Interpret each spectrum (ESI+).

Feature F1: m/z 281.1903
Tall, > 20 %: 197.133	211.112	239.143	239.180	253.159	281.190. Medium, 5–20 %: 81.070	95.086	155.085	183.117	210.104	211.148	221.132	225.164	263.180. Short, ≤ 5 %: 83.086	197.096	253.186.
Composition C20H25O+; not identified further. Confidence 0.99. Elutes at 436 s.
Annotated peaks: 281.190 = C20H25O+ (precursor) | 263.180 = C20H23+ (H2O lost) | 253.159 = C18H21O+ (C2H4 lost) | 239.180 = C18H23+ (C2H2O lost) | 239.143 = C17H19O+ (C3H6 lost) | 225.164 = C17H21+ (C3H4O lost) | 221.132 = C17H17+ (C3H8O lost) | 211.148 = C16H19+ (C4H6O lost) | 211.112 = C15H15O+ (C5H10 lost) | 210.104 = C15H14O+• | 197.133 = C15H17+ (C5H8O lost) | 197.096 = C14H13O+ (C6H12 lost) | 183.117 = C14H15+ (C6H10O lost) | 155.085 = C12H11+ (C8H14O lost) | 95.086 = C7H11+ (C13H14O lost) | 83.086 = C6H11+ (C14H14O lost) | 81.070 = C6H9+

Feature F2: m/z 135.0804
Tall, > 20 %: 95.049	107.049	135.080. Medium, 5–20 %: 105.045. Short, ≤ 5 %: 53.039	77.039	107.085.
Composition C9H11O+; not identified further. Class: Phenol ethers. Confidence 1.00. Elutes at 446 s.
Annotated peaks: 135.080 = C9H11O+ (precursor) | 107.049 = C7H7O+ (C2H4 lost) | 95.049 = C6H7O+ (C3H4 lost)

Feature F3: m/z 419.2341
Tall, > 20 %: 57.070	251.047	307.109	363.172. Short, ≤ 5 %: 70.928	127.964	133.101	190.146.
Composition C24H36O4P+; not identified further. Class: Organic phosphoric acids and derivatives. Possibly formed in the source. Confidence 0.99. Elutes at 454 s.
Annotated peaks: 363.172 = C20H28O4P+ (C4H8 lost) | 307.109 = C16H20O4P+ (C8H16 lost) | 251.047 = C12H12O4P+ (C12H24 lost) | 57.070 = C4H9+

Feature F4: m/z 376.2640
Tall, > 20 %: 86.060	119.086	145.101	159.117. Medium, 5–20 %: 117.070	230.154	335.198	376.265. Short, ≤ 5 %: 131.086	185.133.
Tentative composition C26H34NO+. Confidence 0.58. Elutes at 443 s.
Annotated peaks: 376.265 = C26H34NO+ (precursor) | 230.154 = C15H20NO+ (C11H14 lost) | 185.133 = C14H17+ (C12H17NO lost) | 159.117 = C12H15+ | 145.101 = C11H13+ | 119.086 = C9H11+ | 117.070 = C9H9+ | 86.060 = C4H8NO+

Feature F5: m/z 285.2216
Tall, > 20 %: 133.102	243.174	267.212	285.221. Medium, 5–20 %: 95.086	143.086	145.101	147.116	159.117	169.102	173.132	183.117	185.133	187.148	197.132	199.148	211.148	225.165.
Composition C20H29O+; not identified further. Confidence 1.00. Elutes at 458 s.
Annotated peaks: 285.221 = C20H29O+ (precursor) | 267.212 = C20H27+ (H2O lost) | 243.174 = C17H23O+ (C3H6 lost) | 225.165 = C17H21+ (C3H8O lost) | 211.148 = C16H19+ (C4H10O lost) | 199.148 = C15H19+ (C5H10O lost) | 197.132 = C15H17+ (C5H12O lost) | 187.148 = C14H19+ (C6H10O lost) | 185.133 = C14H17+ (C6H12O lost) | 183.117 = C14H15+ (C6H14O lost) | 173.132 = C13H17+ (C7H12O lost) | 169.102 = C13H13+ (C7H16O lost) | 159.117 = C12H15+ (C8H14O lost) | 147.116 = C11H15+ (C9H14O lost) | 145.101 = C11H13+ (C9H16O lost) | 143.086 = C11H11+ (C9H18O lost) | 133.102 = C10H13+ (C10H16O lost) | 95.086 = C7H11+ (C13H18O lost)

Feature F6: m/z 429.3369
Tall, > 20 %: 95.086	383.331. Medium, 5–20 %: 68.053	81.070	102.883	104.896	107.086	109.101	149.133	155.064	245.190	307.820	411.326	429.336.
Composition C28H45O3+; not identified further. Confidence 0.99. Elutes at 467 s.
Annotated peaks: 429.336 = C28H45O3+ (precursor) | 411.326 = C28H43O2+ (H2O lost) | 383.331 = C27H43O+ (CH2O2 lost) | 245.190 = C17H25O+ (C11H20O2 lost) | 149.133 = C11H17+ | 109.101 = C8H13+ | 107.086 = C8H11+ | 95.086 = C7H11+ | 81.070 = C6H9+
Candidates for C28H44O3 [M+H]+, with the chance of each: CC1(C)CCC2(C)CCC3(C(=O)O)C(=CCC4C5CCC(O)C(C)(C)C5CCC43)C2C1 (0.18) | CC(C)C1CCC2(C(=O)O)CCC3C(CCC4C5(C)CCC(=O)C(C)C5CCC34C)C12 (0.11) | CC1CCCC2(C(=O)O)CCC3C(=CCC4C3(C)CCC3C(C)(C)C(O)CCC34C)C12 (0.08) | CC1CC2(C(=O)O)CCC3(C)C4=CCC5C(C)(C)C(O)CCC5(C)C4CCC3(C2)C1C (0.04) | CC1CCCC2(C(=O)O)CCC3(C)C(C(=O)CC4C5(C)CCCC(C)C5CCC43C)C12 (0.04) | none of these (0.55)

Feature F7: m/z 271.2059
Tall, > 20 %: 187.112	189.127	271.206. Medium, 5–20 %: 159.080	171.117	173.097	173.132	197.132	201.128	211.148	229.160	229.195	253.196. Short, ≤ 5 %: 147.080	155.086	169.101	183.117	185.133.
Composition C19H27O+; not identified further. Confidence 1.00. Elutes at 458 s.
Annotated peaks: 271.206 = C19H27O+ (precursor) | 253.196 = C19H25+ (H2O lost) | 229.195 = C17H25+ (C2H2O lost) | 211.148 = C16H19+ (C3H8O lost) | 201.128 = C14H17O+ (C5H10 lost) | 197.132 = C15H17+ (C4H10O lost) | 189.127 = C13H17O+ (C6H10 lost) | 187.112 = C13H15O+ (C6H12 lost) | 185.133 = C14H17+ (C5H10O lost) | 183.117 = C14H15+ (C5H12O lost) | 173.132 = C13H17+ (C6H10O lost) | 173.097 = C12H13O+ (C7H14 lost) | 171.117 = C13H15+ (C6H12O lost) | 169.101 = C13H13+ (C6H14O lost) | 159.080 = C11H11O+ (C8H16 lost) | 155.086 = C12H11+ (C7H16O lost) | 147.080 = C10H11O+ (C9H16 lost)

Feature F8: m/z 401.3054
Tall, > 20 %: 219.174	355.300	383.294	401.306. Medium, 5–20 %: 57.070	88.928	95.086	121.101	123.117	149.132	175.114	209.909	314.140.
Composition C26H41O3+; not identified further. Confidence 0.99. Elutes at 439 s.
Annotated peaks: 401.306 = C26H41O3+ (precursor) | 383.294 = C26H39O2+ (H2O lost) | 355.300 = C25H39O+ (CH2O2 lost) | 219.174 = C15H23O+ (C11H18O2 lost) | 149.132 = C11H17+ | 123.117 = C9H15+ | 121.101 = C9H13+ | 95.086 = C7H11+ | 57.070 = C4H9+

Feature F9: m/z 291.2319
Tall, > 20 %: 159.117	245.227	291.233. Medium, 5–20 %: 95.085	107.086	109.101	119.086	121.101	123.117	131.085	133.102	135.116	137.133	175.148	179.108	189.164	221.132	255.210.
Composition C19H31O2+; not identified further. Class: Steroids and steroid derivatives. Confidence 1.00. Elutes at 446 s.
Annotated peaks: 291.233 = C19H31O2+ (precursor) | 255.210 = C19H27+ (2 H2O lost) | 245.227 = C18H29+ (CH2O2 lost) | 189.164 = C14H21+ (C5H10O2 lost) | 179.108 = C11H15O2+ (C8H16 lost) | 175.148 = C13H19+ (C6H12O2 lost) | 159.117 = C12H15+ (C7H16O2 lost) | 137.133 = C10H17+ (C9H14O2 lost) | 135.116 = C10H15+ (C9H16O2 lost) | 133.102 = C10H13+ (C9H18O2 lost) | 131.085 = C10H11+ (C9H20O2 lost) | 123.117 = C9H15+ (C10H16O2 lost) | 121.101 = C9H13+ (C10H18O2 lost) | 119.086 = C9H11+ (C10H20O2 lost) | 109.101 = C8H13+ (C11H18O2 lost) | 107.086 = C8H11+ (C11H20O2 lost) | 95.085 = C7H11+ (C12H20O2 lost)
Candidates for C19H30O2 [M+H]+, with the chance of each: androst-5-en-3beta,17beta-diol, CC12CCC(O)CC1=CCC1C2CCC2(C)C(O)CCC12 (0.48) | CC1CC23CC1CCC2C1(C)CCCC(C)(C(=O)O)C1C3 (0.05) | C=CCCCC1C(=C)CCC2C(C)(C(=O)O)CCCC12C (0.04) | none of these (0.43)

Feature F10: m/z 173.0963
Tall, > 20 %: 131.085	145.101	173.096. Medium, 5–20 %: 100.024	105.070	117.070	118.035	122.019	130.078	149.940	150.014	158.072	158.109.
Composition C12H13O+; not identified further. Confidence 0.99. Elutes at 438 s.
Annotated peaks: 173.096 = C12H13O+ (precursor) | 158.072 = C11H10O+• | 145.101 = C11H13+ (CO lost) | 131.085 = C10H11+ (C2H2O lost) | 130.078 = C10H10+• | 117.070 = C9H9+ (C3H4O lost) | 105.070 = C8H9+ (C4H4O lost)

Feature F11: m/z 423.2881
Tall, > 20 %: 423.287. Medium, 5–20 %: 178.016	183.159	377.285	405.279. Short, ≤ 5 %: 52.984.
Unknown. Elutes at 463 s.

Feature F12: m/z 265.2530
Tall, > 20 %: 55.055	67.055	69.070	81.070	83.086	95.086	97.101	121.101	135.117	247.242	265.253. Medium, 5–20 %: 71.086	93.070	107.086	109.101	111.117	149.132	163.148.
Composition C18H33O+; not identified further. Class: Fatty Acyls. Confidence 1.00. Elutes at 470 s.
Annotated peaks: 265.253 = C18H33O+ (precursor) | 247.242 = C18H31+ (H2O lost) | 163.148 = C12H19+ (C6H14O lost) | 149.132 = C11H17+ (C7H16O lost) | 135.117 = C10H15+ (C8H18O lost) | 121.101 = C9H13+ (C9H20O lost) | 111.117 = C8H15+ (C10H18O lost) | 109.101 = C8H13+ (C10H20O lost) | 107.086 = C8H11+ (C10H22O lost) | 97.101 = C7H13+ (C11H20O lost) | 95.086 = C7H11+ (C11H22O lost) | 93.070 = C7H9+ (C11H24O lost) | 83.086 = C6H11+ (C12H22O lost) | 81.070 = C6H9+ (C12H24O lost) | 71.086 = C5H11+ (C13H22O lost) | 69.070 = C5H9+ (C13H24O lost) | 67.055 = C5H7+ (C13H26O lost) | 55.055 = C4H7+

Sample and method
Source given for the study: environmental samples
MS platform: Q Exactive
Method: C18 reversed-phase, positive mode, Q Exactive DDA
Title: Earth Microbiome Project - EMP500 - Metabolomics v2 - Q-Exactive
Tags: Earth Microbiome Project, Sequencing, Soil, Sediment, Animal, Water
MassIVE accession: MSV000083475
